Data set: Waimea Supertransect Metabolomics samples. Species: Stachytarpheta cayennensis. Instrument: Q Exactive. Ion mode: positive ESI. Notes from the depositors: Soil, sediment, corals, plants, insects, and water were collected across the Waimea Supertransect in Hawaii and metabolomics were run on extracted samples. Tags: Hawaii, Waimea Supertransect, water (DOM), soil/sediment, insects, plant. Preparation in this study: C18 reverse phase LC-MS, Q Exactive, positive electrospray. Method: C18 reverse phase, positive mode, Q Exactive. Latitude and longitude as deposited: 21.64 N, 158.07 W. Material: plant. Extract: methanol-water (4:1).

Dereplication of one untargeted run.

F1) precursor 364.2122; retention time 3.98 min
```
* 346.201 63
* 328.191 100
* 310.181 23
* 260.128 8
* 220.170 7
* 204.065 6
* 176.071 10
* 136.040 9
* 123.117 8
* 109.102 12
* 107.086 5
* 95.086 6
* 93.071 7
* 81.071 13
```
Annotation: The ion is C20H30NO5+. (p = 0.99).
Peak assignments: 81.071 = C6H9+; 93.071 = C7H9+; 95.086 = C7H11+; 107.086 = C8H11+; 109.102 = C8H13+; 123.117 = C9H15+; 136.040 = C7H6NO2+; 176.071 = C10H10NO2+; 204.065 = C11H10NO3+; 220.170 = C14H22NO+; 260.128 = C15H18NO3+; 310.181 = C20H24NO2+ loss of 3 H2O; 328.191 = C20H26NO3+ loss of 2 H2O; 346.201 = C20H28NO4+ loss of H2O

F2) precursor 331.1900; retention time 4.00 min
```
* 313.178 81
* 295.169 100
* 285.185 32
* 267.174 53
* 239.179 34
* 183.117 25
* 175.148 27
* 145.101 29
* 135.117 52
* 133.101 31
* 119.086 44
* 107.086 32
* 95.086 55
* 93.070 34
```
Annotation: The ion is C20H27O4+. (p = 1.00).
Peak assignments: 93.070 = C7H9+; 95.086 = C7H11+; 107.086 = C8H11+; 119.086 = C9H11+; 133.101 = C10H13+; 135.117 = C10H15+; 145.101 = C11H13+; 175.148 = C13H19+; 183.117 = C14H15+; 239.179 = C18H23+ loss of C2H4O4; 267.174 = C19H23O+ loss of CH2O2 + H2O; 285.185 = C19H25O2+ loss of CH2O2; 295.169 = C20H23O2+ loss of 2 H2O

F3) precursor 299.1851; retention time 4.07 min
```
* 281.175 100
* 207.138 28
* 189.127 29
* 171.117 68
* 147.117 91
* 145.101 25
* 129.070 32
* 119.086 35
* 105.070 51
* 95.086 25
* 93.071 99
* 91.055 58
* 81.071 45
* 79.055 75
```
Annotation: The ion is C16H27O5+. (p = 0.99).
Peak assignments: 79.055 = C6H7+; 81.071 = C6H9+; 91.055 = C7H7+; 93.071 = C7H9+; 95.086 = C7H11+; 105.070 = C8H9+; 119.086 = C9H11+; 129.070 = C10H9+; 145.101 = C11H13+; 147.117 = C11H15+; 171.117 = C13H15+; 189.127 = C13H17O+; 207.138 = C13H19O2+ loss of C3H8O3; 281.175 = C16H25O4+ loss of H2O

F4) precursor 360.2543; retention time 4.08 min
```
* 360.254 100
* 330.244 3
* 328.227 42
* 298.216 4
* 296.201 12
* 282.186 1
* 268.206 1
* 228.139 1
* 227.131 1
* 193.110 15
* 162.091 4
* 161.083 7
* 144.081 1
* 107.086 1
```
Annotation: C22H34NO3+; most likely C22H33NO3 as [M+H]+. No structure assigned. (p = 0.83).
Peak assignments: 161.083 = C10H11NO+•; 162.091 = C10H12NO+; 193.110 = C11H15NO2+•; 296.201 = C20H26NO+ loss of C2H8O2; 328.227 = C21H30NO2+ loss of CH4O; 330.244 = C21H32NO2+ loss of CH2O; 360.254 = C22H34NO3+ precursor

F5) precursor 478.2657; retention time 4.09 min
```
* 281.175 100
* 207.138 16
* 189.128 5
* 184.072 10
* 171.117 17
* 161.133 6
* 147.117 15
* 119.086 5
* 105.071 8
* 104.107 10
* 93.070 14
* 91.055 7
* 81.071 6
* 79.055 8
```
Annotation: C22H40NO10+; most likely C22H36O10 as [M+NH4]+. No structure assigned. (p = 0.96).
Peak assignments: 79.055 = C6H7+; 81.071 = C6H9+; 91.055 = C7H7+; 93.070 = C7H9+; 105.071 = C8H9+; 119.086 = C9H11+; 147.117 = C11H15+; 161.133 = C12H17+; 171.117 = C13H15+; 189.128 = C13H17O+; 207.138 = C13H19O2+; 281.175 = C16H25O4+

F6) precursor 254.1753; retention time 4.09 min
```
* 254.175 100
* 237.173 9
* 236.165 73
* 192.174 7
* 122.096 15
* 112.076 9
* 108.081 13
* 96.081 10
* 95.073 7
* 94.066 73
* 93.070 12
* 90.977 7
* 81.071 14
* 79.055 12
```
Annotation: C14H24NO3+; most likely C14H23NO3 as [M+H]+. No structure assigned. (p = 0.70).
Peak assignments: 79.055 = C6H7+; 81.071 = C6H9+; 93.070 = C7H9+; 94.066 = C6H8N+; 96.081 = C6H10N+; 108.081 = C7H10N+; 112.076 = C6H10NO+; 122.096 = C8H12N+; 192.174 = C13H22N+ loss of CH2O3; 236.165 = C14H22NO2+ loss of H2O; 237.173 = C14H23NO2+•; 254.175 = C14H24NO3+ precursor

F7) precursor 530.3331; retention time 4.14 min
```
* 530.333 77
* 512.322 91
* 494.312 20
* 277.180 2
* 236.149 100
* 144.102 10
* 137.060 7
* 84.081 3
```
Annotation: Ion formula probably C27H48NO9+. (p = 0.69).
Peak assignments: 137.060 = C8H9O2+; 144.102 = C7H14NO2+; 236.149 = C10H22NO5+; 494.312 = C27H44NO7+ loss of 2 H2O; 512.322 = C27H46NO8+ loss of H2O; 530.333 = C27H48NO9+ precursor

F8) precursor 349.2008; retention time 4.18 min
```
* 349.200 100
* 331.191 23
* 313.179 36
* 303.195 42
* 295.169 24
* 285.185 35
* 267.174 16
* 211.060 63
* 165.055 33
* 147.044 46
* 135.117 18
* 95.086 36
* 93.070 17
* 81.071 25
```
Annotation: C20H29O5+; most likely C20H28O5 as [M+H]+. No structure assigned. (p = 0.91).
Peak assignments: 81.071 = C6H9+; 93.070 = C7H9+; 95.086 = C7H11+; 135.117 = C10H15+; 147.044 = C9H7O2+; 165.055 = C9H9O3+; 211.060 = C10H11O5+; 285.185 = C19H25O2+ loss of CH2O2 + H2O; 295.169 = C20H23O2+ loss of 3 H2O; 331.191 = C20H27O4+ loss of H2O; 349.200 = C20H29O5+ precursor

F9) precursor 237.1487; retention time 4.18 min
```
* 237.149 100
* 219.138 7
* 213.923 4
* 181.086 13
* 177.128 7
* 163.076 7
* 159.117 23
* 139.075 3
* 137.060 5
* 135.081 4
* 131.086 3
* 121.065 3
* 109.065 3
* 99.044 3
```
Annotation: The ion is C14H21O3+. (p = 1.00).
Peak assignments: 99.044 = C5H7O2+; 109.065 = C7H9O+; 121.065 = C8H9O+; 131.086 = C10H11+; 135.081 = C9H11O+; 137.060 = C8H9O2+; 139.075 = C8H11O2+ loss of C6H10O; 159.117 = C12H15+ loss of C2H6O3; 163.076 = C10H11O2+ loss of C4H10O; 177.128 = C12H17O+ loss of C2H4O2; 181.086 = C10H13O3+ loss of C4H8; 219.138 = C14H19O2+ loss of H2O; 237.149 = C14H21O3+ precursor

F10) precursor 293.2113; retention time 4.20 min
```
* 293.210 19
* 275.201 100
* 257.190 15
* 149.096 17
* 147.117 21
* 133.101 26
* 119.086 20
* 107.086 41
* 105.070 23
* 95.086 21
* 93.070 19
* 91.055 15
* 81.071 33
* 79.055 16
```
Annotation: The ion is C18H29O3+. Likely class: Fatty Acyls. (p = 1.00).
Peak assignments: 79.055 = C6H7+; 81.071 = C6H9+; 91.055 = C7H7+; 93.070 = C7H9+; 95.086 = C7H11+; 105.070 = C8H9+; 107.086 = C8H11+; 119.086 = C9H11+; 133.101 = C10H13+; 147.117 = C11H15+; 149.096 = C10H13O+; 257.190 = C18H25O+ loss of 2 H2O; 275.201 = C18H27O2+ loss of H2O; 293.210 = C18H29O3+ precursor

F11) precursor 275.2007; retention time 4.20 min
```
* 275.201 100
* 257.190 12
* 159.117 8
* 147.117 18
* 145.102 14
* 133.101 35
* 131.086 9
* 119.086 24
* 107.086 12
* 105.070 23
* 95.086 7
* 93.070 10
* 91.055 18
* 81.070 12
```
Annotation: The ion is C18H27O2+. (p = 1.00) Possibly an in-source product of F10.
Peak assignments: 81.070 = C6H9+; 91.055 = C7H7+; 93.070 = C7H9+; 95.086 = C7H11+; 105.070 = C8H9+; 107.086 = C8H11+; 119.086 = C9H11+; 131.086 = C10H11+; 133.101 = C10H13+; 145.102 = C11H13+; 147.117 = C11H15+; 159.117 = C12H15+; 257.190 = C18H25O+ loss of H2O; 275.201 = C18H27O2+ precursor

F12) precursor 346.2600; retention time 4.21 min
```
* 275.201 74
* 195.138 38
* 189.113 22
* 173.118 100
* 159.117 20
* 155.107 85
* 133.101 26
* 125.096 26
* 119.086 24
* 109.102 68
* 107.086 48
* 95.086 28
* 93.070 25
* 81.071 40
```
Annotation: C18H36NO5+; most likely C18H32O5 as [M+NH4]+. No structure assigned. (p = 0.99).
Peak assignments: 81.071 = C6H9+; 93.070 = C7H9+; 95.086 = C7H11+; 107.086 = C8H11+; 109.102 = C8H13+; 119.086 = C9H11+; 125.096 = C8H13O+; 133.101 = C10H13+; 155.107 = C9H15O2+; 159.117 = C12H15+; 173.118 = C9H17O3+; 189.113 = C9H17O4+; 275.201 = C18H27O2+ loss of H9NO3

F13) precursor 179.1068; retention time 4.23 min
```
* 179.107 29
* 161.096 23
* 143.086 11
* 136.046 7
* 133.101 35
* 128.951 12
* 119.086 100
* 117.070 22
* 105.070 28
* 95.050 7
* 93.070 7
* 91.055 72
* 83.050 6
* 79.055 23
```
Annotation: C11H15O2+; most likely C11H14O2 as [M+H]+. No structure assigned. (p = 0.75).
Peak assignments: 79.055 = C6H7+; 83.050 = C5H7O+ loss of C6H8O; 91.055 = C7H7+ loss of C4H8O2; 93.070 = C7H9+ loss of C4H6O2; 95.050 = C6H7O+ loss of C5H8O; 105.070 = C8H9+ loss of C3H6O2; 117.070 = C9H9+ loss of C2H6O2; 119.086 = C9H11+ loss of C2H4O2; 133.101 = C10H13+ loss of CH2O2; 143.086 = C11H11+ loss of 2 H2O; 161.096 = C11H13O+ loss of H2O; 179.107 = C11H15O2+ precursor

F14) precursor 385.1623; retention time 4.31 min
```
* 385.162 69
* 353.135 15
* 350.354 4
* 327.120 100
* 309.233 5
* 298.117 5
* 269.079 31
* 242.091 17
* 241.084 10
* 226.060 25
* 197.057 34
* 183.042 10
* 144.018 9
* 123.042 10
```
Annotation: C20H26NaO6+; most likely C20H26O6 as [M+Na]+. No structure assigned. (p = 0.95).
Peak assignments: 123.042 = C5H8NaO2+; 183.042 = C10H8NaO2+; 197.057 = C11H10NaO2+; 226.060 = C12H11NaO3+•; 241.084 = C13H14NaO3+; 242.091 = C13H15NaO3+•; 269.079 = C14H14NaO4+; 327.120 = C17H20NaO5+ loss of C3H6O; 385.162 = C20H26NaO6+ precursor

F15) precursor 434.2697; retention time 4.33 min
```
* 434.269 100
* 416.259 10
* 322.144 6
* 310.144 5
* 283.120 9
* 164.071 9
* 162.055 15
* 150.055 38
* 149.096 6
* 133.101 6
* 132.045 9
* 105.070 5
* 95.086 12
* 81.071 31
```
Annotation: Formula only (level 4): C28H35NO3, [M+H]+.
Peak assignments: 81.071 = C6H9+; 95.086 = C7H11+; 105.070 = C8H9+; 132.045 = C8H6NO+; 133.101 = C10H13+; 149.096 = C10H13O+; 150.055 = C8H8NO2+; 162.055 = C9H8NO2+; 164.071 = C9H10NO2+; 283.120 = C17H17NO3+•; 310.144 = C19H20NO3+; 322.144 = C20H20NO3+; 416.259 = C28H34NO2+ loss of H2O; 434.269 = C28H36NO3+ precursor

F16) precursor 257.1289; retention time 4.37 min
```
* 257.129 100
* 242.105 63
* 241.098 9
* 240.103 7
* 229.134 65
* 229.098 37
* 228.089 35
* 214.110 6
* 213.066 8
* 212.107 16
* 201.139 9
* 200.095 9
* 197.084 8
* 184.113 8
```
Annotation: The ion is C15H17N2O2+. (p = 1.00).
Peak assignments: 184.113 = C13H14N+ loss of C2H3NO2; 197.084 = C13H11NO+•; 200.095 = C12H12N2O+•; 201.139 = C13H17N2+ loss of C2O2; 212.107 = C14H14NO+ loss of CH3NO; 213.066 = C12H9N2O2+ loss of C3H8; 228.089 = C13H12N2O2+•; 229.098 = C13H13N2O2+ loss of C2H4; 229.134 = C14H17N2O+ loss of CO; 240.103 = C15H14NO2+ loss of NH3; 241.098 = C14H13N2O2+ loss of CH4; 242.105 = C14H14N2O2+•; 257.129 = C15H17N2O2+ precursor

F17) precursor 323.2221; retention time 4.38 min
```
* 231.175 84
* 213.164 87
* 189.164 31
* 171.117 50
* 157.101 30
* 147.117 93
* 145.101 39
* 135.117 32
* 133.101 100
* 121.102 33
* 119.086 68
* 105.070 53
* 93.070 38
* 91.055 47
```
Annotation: The ion is C19H31O4+. (p = 1.00).
Peak assignments: 91.055 = C7H7+; 93.070 = C7H9+; 105.070 = C8H9+; 119.086 = C9H11+; 121.102 = C9H13+; 133.101 = C10H13+; 135.117 = C10H15+; 145.101 = C11H13+; 147.117 = C11H15+; 157.101 = C12H13+; 171.117 = C13H15+; 189.164 = C14H21+; 213.164 = C16H21+; 231.175 = C16H23O+ loss of C3H8O3

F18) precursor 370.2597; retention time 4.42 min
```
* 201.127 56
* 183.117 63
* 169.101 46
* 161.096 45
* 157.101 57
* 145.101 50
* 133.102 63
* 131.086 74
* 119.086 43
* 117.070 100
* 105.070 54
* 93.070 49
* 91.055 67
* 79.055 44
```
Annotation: C20H36NO5+; most likely C20H32O5 as [M+NH4]+. No structure assigned. (p = 0.98).
Peak assignments: 79.055 = C6H7+; 91.055 = C7H7+; 93.070 = C7H9+; 105.070 = C8H9+; 117.070 = C9H9+; 119.086 = C9H11+; 131.086 = C10H11+; 133.102 = C10H13+; 145.101 = C11H13+; 157.101 = C12H13+; 161.096 = C11H13O+; 169.101 = C13H13+; 183.117 = C14H15+; 201.127 = C14H17O+

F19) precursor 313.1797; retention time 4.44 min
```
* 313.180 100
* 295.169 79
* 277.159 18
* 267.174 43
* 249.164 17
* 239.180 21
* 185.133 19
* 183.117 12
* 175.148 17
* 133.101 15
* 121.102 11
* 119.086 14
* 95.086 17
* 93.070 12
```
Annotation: Level 3: related to the [M+H-H2O]+ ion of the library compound, CC1(C(=O)O)CCCC2(C)C1CCC13CC(CCC21)C1(CO)OC31, with -H4 (-4.0313 Da). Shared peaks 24, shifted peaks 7. Ion formula C20H25O3+. The scaffold is a hypothesis.
Peak assignments: 93.070 = C7H9+; 95.086 = C7H11+; 119.086 = C9H11+; 121.102 = C9H13+; 133.101 = C10H13+; 183.117 = C14H15+; 185.133 = C14H17+; 239.180 = C18H23+ loss of C2H2O3; 249.164 = C19H21+ loss of CH2O2 + H2O; 267.174 = C19H23O+ loss of CH2O2; 277.159 = C20H21O+ loss of 2 H2O; 295.169 = C20H23O2+ loss of H2O; 313.180 = C20H25O3+ precursor

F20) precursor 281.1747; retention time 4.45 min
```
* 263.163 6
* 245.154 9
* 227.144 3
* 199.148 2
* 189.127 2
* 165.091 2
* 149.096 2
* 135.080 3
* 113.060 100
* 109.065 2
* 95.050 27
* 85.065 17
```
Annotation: The ion is C16H25O4+. (p = 0.99).
Peak assignments: 85.065 = C5H9O+; 95.050 = C6H7O+; 113.060 = C6H9O2+; 245.154 = C16H21O2+ loss of 2 H2O

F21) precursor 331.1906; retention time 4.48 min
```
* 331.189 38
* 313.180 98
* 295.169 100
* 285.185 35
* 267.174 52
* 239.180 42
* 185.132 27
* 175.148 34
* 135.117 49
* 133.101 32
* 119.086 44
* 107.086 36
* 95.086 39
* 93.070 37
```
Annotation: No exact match. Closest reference: Gitoxigenin, CC12CCC(O)CC1CCC1C2CCC2(C)C(C3=CC(=O)OC3)C(O)CC12O ([M+H-H2O]+ 373.2373), shifted by -42.0470 (-C3H6). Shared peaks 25, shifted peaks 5. Ion formula C20H27O4+. The link is tentative.
Peak assignments: 93.070 = C7H9+; 95.086 = C7H11+; 107.086 = C8H11+; 119.086 = C9H11+; 133.101 = C10H13+; 135.117 = C10H15+; 185.132 = C14H17+; 267.174 = C19H23O+ loss of CH2O2 + H2O; 295.169 = C20H23O2+ loss of 2 H2O; 313.180 = C20H25O3+ loss of H2O; 331.189 = C20H27O4+ precursor

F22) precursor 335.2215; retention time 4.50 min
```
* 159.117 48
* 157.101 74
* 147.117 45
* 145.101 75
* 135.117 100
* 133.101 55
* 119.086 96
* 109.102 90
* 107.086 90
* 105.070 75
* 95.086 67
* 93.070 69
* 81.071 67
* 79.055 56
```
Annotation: C20H31O4+; most likely C20H30O4 as [M+H]+. No structure assigned. (p = 0.82).
Peak assignments: 79.055 = C6H7+; 81.071 = C6H9+; 93.070 = C7H9+; 95.086 = C7H11+; 105.070 = C8H9+; 107.086 = C8H11+; 109.102 = C8H13+; 119.086 = C9H11+; 133.101 = C10H13+; 135.117 = C10H15+; 145.101 = C11H13+; 147.117 = C11H15+; 157.101 = C12H13+; 159.117 = C12H15+

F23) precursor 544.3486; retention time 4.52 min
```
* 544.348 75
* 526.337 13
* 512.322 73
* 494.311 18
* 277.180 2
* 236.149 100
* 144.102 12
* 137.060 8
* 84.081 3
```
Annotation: C28H50NO9+ fits the precursor and fragments; [M+H]+ of C28H49NO9. Structure not assigned.
Peak assignments: 137.060 = C8H9O2+; 144.102 = C7H14NO2+; 236.149 = C10H22NO5+; 494.311 = C27H44NO7+ loss of CH6O2; 512.322 = C27H46NO8+ loss of CH4O; 526.337 = C28H48NO8+ loss of H2O; 544.348 = C28H50NO9+ precursor

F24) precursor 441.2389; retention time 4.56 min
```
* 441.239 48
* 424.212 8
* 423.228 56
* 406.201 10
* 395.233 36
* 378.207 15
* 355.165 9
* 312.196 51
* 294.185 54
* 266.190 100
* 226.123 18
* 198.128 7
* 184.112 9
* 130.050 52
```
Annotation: The ion is C25H33N2O5+. (p = 0.90).
Peak assignments: 130.050 = C5H8NO3+; 184.112 = C13H14N+; 198.128 = C14H16N+; 226.123 = C15H16NO+; 266.190 = C19H24N+; 294.185 = C20H24NO+; 312.196 = C20H26NO2+; 355.165 = C20H23N2O4+ loss of C5H10O; 378.207 = C24H28NO3+ loss of CH5NO2; 395.233 = C24H31N2O3+ loss of CH2O2; 406.201 = C25H28NO4+ loss of H2O + NH3; 423.228 = C25H31N2O4+ loss of H2O; 424.212 = C25H30NO5+ loss of NH3; 441.239 = C25H33N2O5+ precursor

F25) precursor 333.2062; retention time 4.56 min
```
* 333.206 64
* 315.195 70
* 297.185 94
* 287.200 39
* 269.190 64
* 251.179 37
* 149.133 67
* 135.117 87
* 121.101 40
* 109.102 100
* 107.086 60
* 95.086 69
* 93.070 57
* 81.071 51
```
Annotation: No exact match. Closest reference: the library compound, C=C1CCC2C(C)(C(=O)O)CCCC2(C)C1CCC(=CCO)CO ([M+H-H2O]+ 319.2268), shifted by +13.9793 (+O -H2). 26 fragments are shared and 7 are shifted. That gives C20H29O4+. Treat the relationship as a lead only.
Peak assignments: 81.071 = C6H9+; 93.070 = C7H9+; 95.086 = C7H11+; 107.086 = C8H11+; 109.102 = C8H13+; 121.101 = C9H13+; 135.117 = C10H15+; 149.133 = C11H17+; 269.190 = C19H25O+ loss of CH2O2 + H2O; 287.200 = C19H27O2+ loss of CH2O2; 297.185 = C20H25O2+ loss of 2 H2O; 315.195 = C20H27O3+ loss of H2O; 333.206 = C20H29O4+ precursor

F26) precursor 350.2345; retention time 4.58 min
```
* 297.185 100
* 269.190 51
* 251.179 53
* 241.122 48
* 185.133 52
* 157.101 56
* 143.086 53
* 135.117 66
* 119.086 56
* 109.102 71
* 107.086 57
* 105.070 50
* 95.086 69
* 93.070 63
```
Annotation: Ion C20H32NO4+; neutral C20H28O4, RDBE 7; structure open.
Peak assignments: 93.070 = C7H9+; 95.086 = C7H11+; 105.070 = C8H9+; 107.086 = C8H11+; 109.102 = C8H13+; 119.086 = C9H11+; 135.117 = C10H15+; 143.086 = C11H11+; 157.101 = C12H13+; 185.133 = C14H17+; 251.179 = C19H23+ loss of CH9NO4; 269.190 = C19H25O+ loss of CH7NO3; 297.185 = C20H25O2+ loss of 2 H2O + NH3

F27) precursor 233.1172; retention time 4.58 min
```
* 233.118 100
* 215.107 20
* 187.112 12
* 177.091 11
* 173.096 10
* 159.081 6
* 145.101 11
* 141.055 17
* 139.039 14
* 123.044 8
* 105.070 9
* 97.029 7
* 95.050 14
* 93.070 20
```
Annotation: The ion is C14H17O3+. (p = 0.99).
Peak assignments: 93.070 = C7H9+; 95.050 = C6H7O+; 97.029 = C5H5O2+; 105.070 = C8H9+; 123.044 = C7H7O2+; 139.039 = C7H7O3+ loss of C7H10; 141.055 = C7H9O3+ loss of C7H8; 145.101 = C11H13+ loss of C3H4O3; 159.081 = C11H11O+ loss of C3H6O2; 173.096 = C12H13O+ loss of C2H4O2; 177.091 = C11H13O2+ loss of C3H4O; 187.112 = C13H15O+ loss of CH2O2; 215.107 = C14H15O2+ loss of H2O; 233.118 = C14H17O3+ precursor

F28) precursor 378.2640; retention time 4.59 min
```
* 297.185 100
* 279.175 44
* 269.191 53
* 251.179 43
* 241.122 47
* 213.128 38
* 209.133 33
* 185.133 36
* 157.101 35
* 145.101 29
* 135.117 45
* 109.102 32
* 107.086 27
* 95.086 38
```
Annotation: C22H36NO4+; most likely C22H32O4 as [M+NH4]+. No structure assigned. (p = 0.98).
Peak assignments: 95.086 = C7H11+; 107.086 = C8H11+; 109.102 = C8H13+; 135.117 = C10H15+; 145.101 = C11H13+; 157.101 = C12H13+; 185.133 = C14H17+; 251.179 = C19H23+; 269.191 = C19H25O+; 279.175 = C20H23O+ loss of C2H13NO3; 297.185 = C20H25O2+ loss of C2H11NO2

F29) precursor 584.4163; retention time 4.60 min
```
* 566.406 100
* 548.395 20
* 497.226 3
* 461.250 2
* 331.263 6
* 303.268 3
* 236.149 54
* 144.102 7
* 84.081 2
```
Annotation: C32H58NO8+ fits the precursor and fragments; [M+H]+ of C32H57NO8. Structure not assigned.
Peak assignments: 144.102 = C7H14NO2+; 236.149 = C10H22NO5+; 331.263 = C22H35O2+; 548.395 = C32H54NO6+ loss of 2 H2O; 566.406 = C32H56NO7+ loss of H2O

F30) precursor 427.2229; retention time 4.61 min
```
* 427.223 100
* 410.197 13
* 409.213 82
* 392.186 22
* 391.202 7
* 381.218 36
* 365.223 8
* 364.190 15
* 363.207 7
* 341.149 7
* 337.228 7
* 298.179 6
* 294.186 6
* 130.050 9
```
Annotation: C24H31N2O5+; most likely C24H30N2O5 as [M+H]+. No structure assigned. (p = 0.82).
Peak assignments: 130.050 = C5H8NO3+; 294.186 = C20H24NO+; 337.228 = C22H29N2O+ loss of C2H2O4; 341.149 = C19H21N2O4+ loss of C5H10O; 363.207 = C23H27N2O2+ loss of CH2O2 + H2O; 365.223 = C23H29N2O2+ loss of CH2O3; 381.218 = C23H29N2O3+ loss of CH2O2; 391.202 = C24H27N2O3+ loss of 2 H2O; 392.186 = C24H26NO4+ loss of H2O + NH3; 409.213 = C24H29N2O4+ loss of H2O; 410.197 = C24H28NO5+ loss of NH3; 427.223 = C24H31N2O5+ precursor

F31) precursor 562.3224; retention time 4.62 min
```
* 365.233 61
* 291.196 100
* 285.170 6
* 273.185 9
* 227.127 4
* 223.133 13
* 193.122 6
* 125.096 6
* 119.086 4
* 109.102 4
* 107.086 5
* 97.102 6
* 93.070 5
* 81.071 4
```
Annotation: C27H48NO11+; most likely C27H44O11 as [M+NH4]+. No structure assigned. (p = 0.92).
Peak assignments: 81.071 = C6H9+; 93.070 = C7H9+; 97.102 = C7H13+; 107.086 = C8H11+; 109.102 = C8H13+; 119.086 = C9H11+; 125.096 = C8H13O+; 193.122 = C12H17O2+; 223.133 = C13H19O3+; 227.127 = C12H19O4+; 273.185 = C18H25O2+; 285.170 = C15H25O5+; 291.196 = C18H27O3+; 365.233 = C21H33O5+

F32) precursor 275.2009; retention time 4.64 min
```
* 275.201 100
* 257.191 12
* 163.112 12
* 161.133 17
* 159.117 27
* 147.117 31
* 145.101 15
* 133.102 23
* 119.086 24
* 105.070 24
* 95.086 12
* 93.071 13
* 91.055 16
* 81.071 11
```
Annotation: The ion is C18H27O2+. Likely class: Fatty Acyls. (p = 1.00).
Peak assignments: 81.071 = C6H9+; 91.055 = C7H7+; 93.071 = C7H9+; 95.086 = C7H11+; 105.070 = C8H9+; 119.086 = C9H11+; 133.102 = C10H13+; 145.101 = C11H13+; 147.117 = C11H15+; 159.117 = C12H15+; 161.133 = C12H17+; 163.112 = C11H15O+; 257.191 = C18H25O+ loss of H2O; 275.201 = C18H27O2+ precursor

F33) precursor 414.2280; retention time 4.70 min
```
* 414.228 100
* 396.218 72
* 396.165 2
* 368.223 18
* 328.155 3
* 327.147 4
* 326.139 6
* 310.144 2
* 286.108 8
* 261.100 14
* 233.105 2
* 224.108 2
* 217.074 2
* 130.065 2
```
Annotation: The ion is C24H32NO5+. (p = 0.99).
Peak assignments: 261.100 = C14H15NO4+•; 286.108 = C16H16NO4+; 326.139 = C19H20NO4+ loss of C5H12O; 328.155 = C19H22NO4+ loss of C5H10O; 368.223 = C23H30NO3+ loss of CH2O2; 396.218 = C24H30NO4+ loss of H2O; 414.228 = C24H32NO5+ precursor
